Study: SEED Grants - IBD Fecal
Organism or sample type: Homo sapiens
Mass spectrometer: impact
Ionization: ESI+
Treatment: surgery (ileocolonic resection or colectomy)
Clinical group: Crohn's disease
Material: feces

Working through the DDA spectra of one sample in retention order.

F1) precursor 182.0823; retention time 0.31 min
136.0760 100 C8H10NO+ tyrosine immonium
119.0496 87 C8H7O+
91.0541 77 C7H7+ benzyl/tropylium
123.0438 54 C7H7O2+
95.0495 38 C6H7O+ (piece *c1ccc(O)cc1)
107.0485 24 C7H7O+ hydroxybenzyl
118.0651 11 C8H8N+
109.0677 8
147.0463 7
137.0801 7
148.0426 5
165.0551 4 C9H9O3+
Assignment: Tyrosine, C9H11NO3, [M+H]+, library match (level 2). SMILES NC(Cc1ccc(O)cc1)C(=O)O Stereochemistry is not determined.

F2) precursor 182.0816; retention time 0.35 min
91.0542 100 C7H7+ benzyl/tropylium
119.0487 67 C8H7O+
136.0751 60 C8H10NO+ tyrosine immonium
123.0444 45 C7H7O2+
95.0493 30 C6H7O+ (piece *c1ccc(O)cc1)
107.0494 20 C7H7O+ hydroxybenzyl
118.0631 9
92.0589 8
148.0386 7
137.0805 7
147.0431 6 C9H7O2+
109.0638 5
117.0561 4
105.0433 4
Assignment: Level 2: Tyrosine | C9H11NO3 | [M+H]+ | c1(CC(N)C(=O)O)ccc(O)cc1

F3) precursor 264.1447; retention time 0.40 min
200.1286 100 C10H18NO3+
182.1174 37 C10H16NO2+
131.0570 35
122.0711 30
228.1231 28 C11H18NO4+
246.1353 15
87.0314 12
128.1081 11
201.1313 10
86.0960 8 C5H12N+
144.0470 8
144.0682 6
164.1060 6 C10H14NO+
114.0547 6 C5H8NO2+
Assignment: Likely formula C11H21NO6 ([M+H]+, ion C11H22NO6+). Class: Carboxylic acids and derivatives. Confidence 0.97.
Chance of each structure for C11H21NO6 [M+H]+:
- CC(C)CC(NCC(=O)C(O)C(O)CO)C(=O)O 0.19
- CC(C)CC(NCC1(O)OCC(O)C1O)C(=O)O (in silico) 0.16
- something else 0.65

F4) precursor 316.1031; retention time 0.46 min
136.0393 100 C7H6NO2+
154.0497 57 C7H8NO3+
178.0509 31 C9H8NO3+
190.0496 15 C10H8NO3+
160.0359 13
85.0293 12 C4H5O2+
196.0620 11
280.0816 10 C13H14NO6+
262.0710 10 C13H12NO5+
121.0285 9
298.0934 7 C13H16NO7+
202.0526 7
148.0400 7 C8H6NO2+
108.0436 7
Assignment: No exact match. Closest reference: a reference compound, O=C(O)c1cccc(O)c1NCC(O)C(O)C(O)CO ([M+H]+ 288.1078), shifted by +27.9949 (+CO). Formula C13H17NO8, [M+H]+. The link is tentative.

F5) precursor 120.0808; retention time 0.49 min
103.0541 100 C8H7+
91.0536 47 C7H7+
105.0450 19
120.0794 19 precursor
77.0388 17 C6H5+
104.0576 14
117.0578 10
118.0648 9
102.0470 9
93.0684 6
Assignment: Composition C8H10N+; not identified further. Confidence 1.00.

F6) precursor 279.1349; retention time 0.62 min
136.0754 100 C8H10NO+ tyrosine immonium
116.0703 21 C5H10NO2+ (piece *N1CCCC1C(=O)O)
119.0493 20 C8H7O+
91.0537 17 C7H7+ benzyl/tropylium
137.0791 9
149.0241 4
Assignment: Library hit: tyrosyl-proline; C14H18N2O4; [M+H]+; NC(Cc1ccc(O)cc1)C(=O)N1CCCC1C(=O)O.

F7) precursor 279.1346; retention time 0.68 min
136.0756 100 C8H10NO+
119.0493 27 C8H7O+
116.0711 23 C5H10NO2+
91.0542 22 C7H7+
137.0789 8
Assignment: [M+H]+ of C14H18N2O4: tyrosyl-proline, NC(Cc1ccc(O)cc1)C(=O)N1CCCC1C(=O)O, or an isomer much like it. Confidence 0.95.
Chance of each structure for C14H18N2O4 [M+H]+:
- tyrosyl-proline, NC(Cc1ccc(O)cc1)C(=O)N1CCCC1C(=O)O 0.95
- something else 0.05

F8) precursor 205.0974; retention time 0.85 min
146.0596 100 C9H8NO+
118.0650 100 C8H8N+ (piece *c1c[nH]c2ccccc12)
143.0728 50 C10H9N+•
144.0803 44 C10H10N+
132.0806 34 C9H10N+ (piece *Cc1c[nH]c2ccccc12)
142.0651 27 C10H8N+
170.0599 23 C11H8NO+
130.0652 18 C9H8N+ indolylmethyl (quinolinium)
115.0540 17 C9H7+
117.0578 17 C8H7N+•
188.0710 17 C11H10NO2+
159.0909 16 C10H11N2+ tryptophan immonium
147.0626 9
91.0552 7
Assignment: Putatively Tryptophan (C11H12N2O2, [M+H]+): NC(Cc1c[nH]c2ccccc12)C(=O)O
